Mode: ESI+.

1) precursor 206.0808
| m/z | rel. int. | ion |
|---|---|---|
| 83.9754 | 7 |  |
| 84.9598 | 9 |  |
| 92.0497 | 8 | C6H6N+ |
| 115.0546 | 4 |  |
| 118.0654 | 69 | C8H8N+ loss of C3H4O3 |
| 119.0688 | 5 |  |
| 120.0446 | 100 | C7H6NO+ loss of C4H6O2 |
| 121.0482 | 7 |  |
| 130.0654 | 48 | C9H8N+ loss of C2H4O3 |
| 131.0718 | 7 |  |
| 132.0807 | 14 | C9H10N+ loss of C2H2O3 |
| 143.0724 | 5 |  |
| 144.0811 | 11 | C10H10N+ loss of CH2O3 |
| 146.0605 | 32 | C9H8NO+ loss of C2H4O2 |
| 147.0631 | 3 |  |
| 148.0396 | 52 | C8H6NO2+ loss of C3H6O |
| 149.0430 | 4 |  |
| 160.0074 | 10 |  |
| 160.0761 | 10 | C10H10NO+ loss of CH2O2 |
| 170.0608 | 18 | C11H8NO+ loss of 2 H2O |
| 171.0610 | 4 |  |
| 178.0177 | 8 |  |
| 181.0762 | 13 |  |
| 188.0711 | 19 | C11H10NO2+ loss of H2O |
| 196.0290 | 5 |  |
ID: Likely formula C11H11NO3 ([M+H]+, ion C11H12NO3+). (p = 0.83). Eluted at 607 s.

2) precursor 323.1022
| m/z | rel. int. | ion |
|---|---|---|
| 219.0925 | 11 | C15H11N2+ |
| 259.0874 | 3 |  |
| 262.0984 | 5 |  |
| 276.0769 | 4 |  |
| 279.2433 | 4 |  |
| 287.0819 | 56 | C18H11N2O2+ loss of 2 H2O |
| 288.0851 | 10 |  |
| 305.0929 | 100 | C18H13N2O3+ loss of H2O |
| 306.0963 | 24 |  |
| 323.1033 | 80 | precursor |
ID: Likely formula C18H14N2O4 ([M+H]+, ion C18H15N2O4+). (p = 0.93). Eluted at 614 s.

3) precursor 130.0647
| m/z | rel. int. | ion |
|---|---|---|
| 56.9646 | 3 |  |
| 60.9857 | 2 |  |
| 62.9816 | 3 |  |
| 77.0387 | 13 | C6H5+ loss of C3H3N |
| 78.9971 | 4 |  |
| 79.0549 | 2 |  |
| 80.9927 | 7 |  |
| 81.0700 | 1 |  |
| 82.0734 | 1 |  |
| 83.0861 | 2 |  |
| 86.0958 | 3 |  |
| 88.0140 | 4 |  |
| 90.9487 | 2 |  |
| 91.0544 | 19 | C7H7+ loss of C2HN |
| 95.0494 | 4 |  |
| 99.0034 | 7 |  |
| 102.0467 | 2 |  |
| 103.0546 | 39 | C8H7+ loss of HCN |
| 104.0088 | 3 |  |
| 104.0503 | 4 | C7H6N+ loss of C2H2 |
| 104.0567 | 4 |  |
| 105.0448 | 21 |  |
| 106.0491 | 3 |  |
| 106.0658 | 3 |  |
| 108.9878 | 5 |  |
| 116.0610 | 2 |  |
| 117.0583 | 3 |  |
| 118.9844 | 4 |  |
| 122.0190 | 2 |  |
| 126.9983 | 3 |  |
| 128.0496 | 5 |  |
| 128.0616 | 1 |  |
| 130.0654 | 100 | precursor |
ID: Composition C9H8N+; not identified further. (p = 1.00). Eluted at 622 s.

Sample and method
Organism or sample type: Pseudomonas aurantiaca
Instrument: maXis
Preparation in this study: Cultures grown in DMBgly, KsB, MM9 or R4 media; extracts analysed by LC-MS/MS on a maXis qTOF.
Strain: PB-St2
Data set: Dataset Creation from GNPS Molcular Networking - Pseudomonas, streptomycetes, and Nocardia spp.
